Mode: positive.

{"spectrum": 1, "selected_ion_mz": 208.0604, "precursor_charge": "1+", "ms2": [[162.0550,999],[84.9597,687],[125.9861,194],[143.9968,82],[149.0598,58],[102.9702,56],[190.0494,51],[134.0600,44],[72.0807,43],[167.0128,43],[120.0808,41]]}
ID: C10H10NO4+; most likely C10H9NO4 as [M+H]+. No structure assigned. Estimated probability 0.94. RT 2.8 min.
Possible structures for C10H9NO4 [M+H]+ (probability): 0.09 2-(6-hydroxy-2-oxo-1,3-dihydroindol-3-yl)acetic acid, O=C(O)CC1C(=O)Nc2cc(O)ccc21 | 0.06 2-(7-hydroxy-2-oxo-1,3-dihydroindol-3-yl)acetic acid, O=C(O)CC1C(=O)Nc2c(O)cccc21 | 0.04 2-(5-hydroxy-2-oxo-1,3-dihydroindol-3-yl)acetic acid, O=C(O)CC1C(=O)Nc2ccc(O)cc21 (in silico) | 0.03 2-(5,6-dihydroxy-1H-indol-3-yl)acetic acid, O=C(O)Cc1c[nH]c2cc(O)c(O)cc12 | 0.78 none of these
Peaks: 120.0808: C8H10N+ (C2O4 lost) | 134.0600: C8H8NO+ (C2H2O3 lost) | 149.0598: C9H9O2+ (CHNO2 lost) | 162.0550: C9H8NO2+ (CH2O2 lost) | 190.0494: C10H8NO3+ (H2O lost)

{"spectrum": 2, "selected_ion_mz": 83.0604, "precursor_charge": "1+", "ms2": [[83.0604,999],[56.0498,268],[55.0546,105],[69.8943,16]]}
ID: C4H7N2+; most likely C4H6N2 as [M+H]+. No structure assigned. Estimated probability 0.98. RT 2.8 min.
Possible structures for C4H6N2 [M+H]+ (probability): 0.33 Fomepizole, Cc1cn[nH]c1 | 0.08 4-methylimidazole, Cc1cnc[nH]1 | 0.08 1-Methylimidazole, Cn1ccnc1 | 0.51 none of these
Peaks: 56.0498: C3H6N+ (HCN lost) | 83.0604: precursor

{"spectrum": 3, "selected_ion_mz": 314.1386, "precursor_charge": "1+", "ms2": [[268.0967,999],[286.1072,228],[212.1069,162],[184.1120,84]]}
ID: Best structure, with high confidence: Coumarin 314, CCOC(=O)c1cc2cc3c4c(c2oc1=O)CCCN4CCC3 (C18H19NO4, [M+H]+). Class: Coumarins and derivatives. Estimated probability 0.90. RT 2.8 min.
Possible structures for C18H19NO4 [M+H]+ (probability): 0.90 Coumarin 314, CCOC(=O)c1cc2cc3c4c(c2oc1=O)CCCN4CCC3 | 0.10 none of these
Peaks: 184.1120: C13H14N+ (C5H6O4 lost) | 212.1069: C14H14NO+ (C4H6O3 lost) | 268.0967: C16H14NO3+ (C2H6O lost) | 286.1072: C16H16NO4+ (C2H4 lost)

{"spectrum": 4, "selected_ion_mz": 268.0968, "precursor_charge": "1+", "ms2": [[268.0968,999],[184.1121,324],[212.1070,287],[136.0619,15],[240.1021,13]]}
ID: The ion is C16H14NO3+. Class: Coumarins and derivatives. Possibly formed in the source. Estimated probability 1.00. RT 2.8 min.
Peaks: 184.1121: C13H14N+ (C3O3 lost) | 212.1070: C14H14NO+ (C2O2 lost) | 240.1021: C15H14NO2+ (CO lost) | 268.0968: precursor

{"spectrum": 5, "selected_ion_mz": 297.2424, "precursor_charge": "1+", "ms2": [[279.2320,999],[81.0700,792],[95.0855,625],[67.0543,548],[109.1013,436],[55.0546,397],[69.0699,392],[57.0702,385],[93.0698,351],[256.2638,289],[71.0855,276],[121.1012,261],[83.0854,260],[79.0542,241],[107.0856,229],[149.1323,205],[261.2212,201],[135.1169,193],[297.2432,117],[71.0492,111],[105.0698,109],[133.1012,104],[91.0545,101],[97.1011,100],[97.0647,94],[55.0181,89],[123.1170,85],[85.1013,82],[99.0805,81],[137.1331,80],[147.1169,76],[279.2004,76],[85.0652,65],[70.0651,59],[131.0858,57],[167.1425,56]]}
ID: The ion is C18H33O3+. Estimated probability 1.00. RT 2.9 min.
Peaks: 55.0181: C3H3O+ | 55.0546: C4H7+ | 57.0702: C4H9+ | 67.0543: C5H7+ | 69.0699: C5H9+ | 71.0492: C4H7O+ | 71.0855: C5H11+ | 79.0542: C6H7+ | 81.0700: C6H9+ | 83.0854: C6H11+ | 85.0652: C5H9O+ | 85.1013: C6H13+ | 91.0545: C7H7+ | 93.0698: C7H9+ | 95.0855: C7H11+ | 97.0647: C6H9O+ | 97.1011: C7H13+ | 99.0805: C6H11O+ (C12H22O2 lost) | 105.0698: C8H9+ (C10H24O3 lost) | 107.0856: C8H11+ (C10H22O3 lost) | 109.1013: C8H13+ (C10H20O3 lost) | 121.1012: C9H13+ (C9H20O3 lost) | 123.1170: C9H15+ (C9H18O3 lost) | 131.0858: C10H11+ (C8H22O3 lost) | 133.1012: C10H13+ (C8H20O3 lost) | 135.1169: C10H15+ (C8H18O3 lost) | 137.1331: C10H17+ (C8H16O3 lost) | 147.1169: C11H15+ (C7H18O3 lost) | 149.1323: C11H17+ (C7H16O3 lost) | 167.1425: C11H19O+ (C7H14O2 lost) | 261.2212: C18H29O+ (2 H2O lost) | 279.2320: C18H31O2+ (H2O lost) | 297.2432: precursor

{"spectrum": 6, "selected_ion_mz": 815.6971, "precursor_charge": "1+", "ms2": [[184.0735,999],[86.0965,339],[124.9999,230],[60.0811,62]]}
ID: Level 3: SM 42:1;O2 | C47H95N2O6P | [M+H]+. RT 2.9 min.
Peaks: 60.0811: C3H10N+ | 86.0965: C5H12N+ | 124.9999: C2H6O4P+ | 184.0735: C5H15NO4P+

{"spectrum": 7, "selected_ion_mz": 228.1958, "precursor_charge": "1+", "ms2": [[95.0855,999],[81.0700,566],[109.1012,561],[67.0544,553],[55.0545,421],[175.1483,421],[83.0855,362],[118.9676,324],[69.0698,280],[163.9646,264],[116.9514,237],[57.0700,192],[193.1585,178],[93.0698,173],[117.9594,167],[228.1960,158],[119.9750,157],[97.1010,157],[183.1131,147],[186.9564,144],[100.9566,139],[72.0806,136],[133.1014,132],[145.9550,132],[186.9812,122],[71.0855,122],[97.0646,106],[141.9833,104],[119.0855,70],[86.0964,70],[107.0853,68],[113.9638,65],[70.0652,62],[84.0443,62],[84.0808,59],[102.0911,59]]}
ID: The ion is C13H26NO2+. Estimated probability 1.00. RT 2.9 min.
Peaks: 55.0545: C4H7+ (C9H19NO2 lost) | 57.0700: C4H9+ (C9H17NO2 lost) | 67.0544: C5H7+ (C8H19NO2 lost) | 69.0698: C5H9+ (C8H17NO2 lost) | 70.0652: C4H8N+ (C9H18O2 lost) | 71.0855: C5H11+ (C8H15NO2 lost) | 72.0806: C4H10N+ (C9H16O2 lost) | 81.0700: C6H9+ (C7H17NO2 lost) | 83.0855: C6H11+ (C7H15NO2 lost) | 84.0443: C4H6NO+ (C9H20O lost) | 84.0808: C5H10N+ (C8H16O2 lost) | 86.0964: C5H12N+ (C8H14O2 lost) | 93.0698: C7H9+ (C6H17NO2 lost) | 95.0855: C7H11+ (C6H15NO2 lost) | 97.0646: C6H9O+ (C7H17NO lost) | 97.1010: C7H13+ (C6H13NO2 lost) | 102.0911: C5H12NO+ (C8H14O lost) | 107.0853: C8H11+ (C5H15NO2 lost) | 109.1012: C8H13+ (C5H13NO2 lost) | 119.0855: C9H11+ (C4H15NO2 lost) | 133.1014: C10H13+ (C3H13NO2 lost) | 175.1483: C13H19+ (2 H2O + NH3 lost) | 193.1585: C13H21O+ (H2O + NH3 lost) | 228.1960: precursor

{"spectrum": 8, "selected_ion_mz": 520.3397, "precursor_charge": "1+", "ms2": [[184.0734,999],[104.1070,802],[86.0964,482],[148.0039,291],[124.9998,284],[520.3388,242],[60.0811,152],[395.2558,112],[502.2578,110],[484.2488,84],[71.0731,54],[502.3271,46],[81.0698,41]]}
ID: Lipid: LPC 18:2 (C26H50NO7P, [M+H]+). RT 2.9 min.
Peaks: 60.0811: C3H10N+ | 81.0698: C6H9+ | 86.0964: C5H12N+ | 104.1070: C5H14NO+ | 124.9998: C2H6O4P+ | 184.0734: C5H15NO4P+ | 395.2558: C19H40O6P+ (C7H11NO lost) | 520.3388: precursor

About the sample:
MS platform: Q Exactive
Study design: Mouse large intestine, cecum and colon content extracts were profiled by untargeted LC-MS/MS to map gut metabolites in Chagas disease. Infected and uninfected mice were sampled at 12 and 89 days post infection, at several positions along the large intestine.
Run details: run type: blank; method: reverse phase C8, positive ESI, Q Exactive Plus, ddMS2
Dataset: Mice GIMap Large-Intestine Positive
